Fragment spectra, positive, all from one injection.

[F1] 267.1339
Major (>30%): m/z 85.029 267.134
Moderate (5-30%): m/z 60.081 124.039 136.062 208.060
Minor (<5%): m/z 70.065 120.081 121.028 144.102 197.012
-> Ion formula C13H19N2O4+; adduct and structure open. Estimated probability 0.92. RT = 0.4 min.
Peak assignments: 267.134 C13H19N2O4+ precursor; 208.060 C10H10NO4+ (loss of C3H9N); 144.102 C7H14NO2+; 124.039 C6H6NO2+; 85.029 C4H5O2+; 60.081 C3H10N+

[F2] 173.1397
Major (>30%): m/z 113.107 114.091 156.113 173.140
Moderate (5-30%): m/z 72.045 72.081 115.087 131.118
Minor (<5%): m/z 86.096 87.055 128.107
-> [M+H]+ of C7H16N4O. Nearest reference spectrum Acetylagmatine, CC(=O)NCCCCN=C(N)N; the fit is partial, so an isomer is as likely. RT = 0.4 min.
Peak assignments: 173.140 C7H17N4O+ precursor; 156.113 C7H14N3O+ (loss of NH3); 131.118 C6H15N2O+ (loss of CH2N2); 115.087 C5H11N2O+ (loss of C2H6N2); 114.091 C6H12NO+ (loss of CH5N3); 113.107 C6H13N2+ (loss of CH4N2O)

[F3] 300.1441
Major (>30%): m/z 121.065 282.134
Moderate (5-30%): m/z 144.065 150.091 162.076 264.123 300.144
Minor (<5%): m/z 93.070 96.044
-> Ion C14H22NO6+, likely [M+H]+ of C14H21NO6; structure open. Estimated probability 0.99. RT = 0.4 min.
Peak assignments: 300.144 C14H22NO6+ precursor; 282.134 C14H20NO5+ (loss of H2O); 264.123 C14H18NO4+ (loss of 2 H2O); 162.076 C6H12NO4+; 150.091 C9H12NO+; 144.065 C6H10NO3+; 121.065 C8H9O+
Ranked candidates for C14H21NO6 [M+H]+: Oc1ccc(CCNCC2(O)OCC(O)C(O)C2O)cc1 (in silico): 0.06; OCC1OC(O)(CNCCc2ccc(O)cc2)C(O)C1O (in silico): 0.05; other: 0.89

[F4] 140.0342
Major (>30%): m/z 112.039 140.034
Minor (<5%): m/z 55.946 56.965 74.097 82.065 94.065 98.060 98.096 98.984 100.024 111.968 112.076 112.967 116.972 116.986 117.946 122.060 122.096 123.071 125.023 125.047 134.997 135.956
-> Ion C6H6NO3+, likely [M+H]+ of C6H5NO3; structure open. Estimated probability 0.93. RT = 0.4 min.
Peak assignments: 140.034 C6H6NO3+ precursor; 112.039 C5H6NO2+ (loss of CO)
Ranked candidates for C6H5NO3 [M+H]+: 2-oxo-1H-pyridine-3-carboxylic acid, O=C(O)c1ccc[nH]c1=O: 0.08; 3-hydroxypicolinic acid, O=C(O)c1ncccc1O: 0.05; 5-Hydroxypicolinic acid, O=C(O)c1ccc(O)cn1: 0.04; Basidalin, NC1=CC(=O)OC1=CC=O: 0.03; other: 0.80

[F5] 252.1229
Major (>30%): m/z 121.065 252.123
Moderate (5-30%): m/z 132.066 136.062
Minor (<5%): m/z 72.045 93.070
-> Ion formula C13H18NO4+; adduct and structure open. Estimated probability 0.99. RT = 0.4 min.
Peak assignments: 252.123 C13H18NO4+ precursor; 132.066 C5H10NO3+; 121.065 C8H9O+

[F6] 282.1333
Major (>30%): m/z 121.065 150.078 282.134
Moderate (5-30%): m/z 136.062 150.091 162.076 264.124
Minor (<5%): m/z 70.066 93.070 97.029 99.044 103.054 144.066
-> Ion formula C14H20NO5+; adduct and structure open. Estimated probability 1.00. RT = 0.4 min.
Peak assignments: 282.134 C14H20NO5+ precursor; 264.124 C14H18NO4+ (loss of H2O); 162.076 C6H12NO4+; 150.091 C9H12NO+; 144.066 C6H10NO3+; 121.065 C8H9O+

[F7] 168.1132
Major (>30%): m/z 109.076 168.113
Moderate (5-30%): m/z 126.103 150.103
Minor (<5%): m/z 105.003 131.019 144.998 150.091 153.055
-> Ion C8H14N3O+, likely [M+H]+ of C8H13N3O; structure open. Estimated probability 0.98. RT = 0.4 min.
Peak assignments: 168.113 C8H14N3O+ precursor; 150.103 C8H12N3+ (loss of H2O); 126.103 C6H12N3+ (loss of C2H2O); 109.076 C6H9N2+ (loss of C2H5NO)
Ranked candidates for C8H13N3O [M+H]+: N-[2-(1-methylimidazol-4-yl)ethyl]acetamide, CC(=O)NCCc1cn(C)cn1: 0.17; CC(=O)N(C)CCc1c[nH]cn1 (in silico): 0.12; N-[2-(2-methyl-1H-imidazol-5-yl)ethyl]acetamide, CC(=O)NCCc1cnc(C)[nH]1: 0.09; other: 0.62

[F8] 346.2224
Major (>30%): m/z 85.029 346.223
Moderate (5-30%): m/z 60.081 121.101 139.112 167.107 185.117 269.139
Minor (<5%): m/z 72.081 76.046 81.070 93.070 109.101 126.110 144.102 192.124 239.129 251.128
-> [M+H]+ of CAR 10:1;O2, C17H31NO6 (rule-based lipid annotation). RT = 0.5 min.
Peak assignments: 346.223 C17H32NO6+ precursor; 269.139 C14H21O5+ (loss of C3H11NO); 251.128 C14H19O4+ (loss of C3H13NO2); 185.117 C10H17O3+; 167.107 C10H15O2+; 144.102 C7H14NO2+; 139.112 C9H15O+; 121.101 C9H13+; 85.029 C4H5O2+; 81.070 C6H9+; 60.081 C3H10N+

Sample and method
Source given for the study: environmental samples
Instrument: Q Exactive
This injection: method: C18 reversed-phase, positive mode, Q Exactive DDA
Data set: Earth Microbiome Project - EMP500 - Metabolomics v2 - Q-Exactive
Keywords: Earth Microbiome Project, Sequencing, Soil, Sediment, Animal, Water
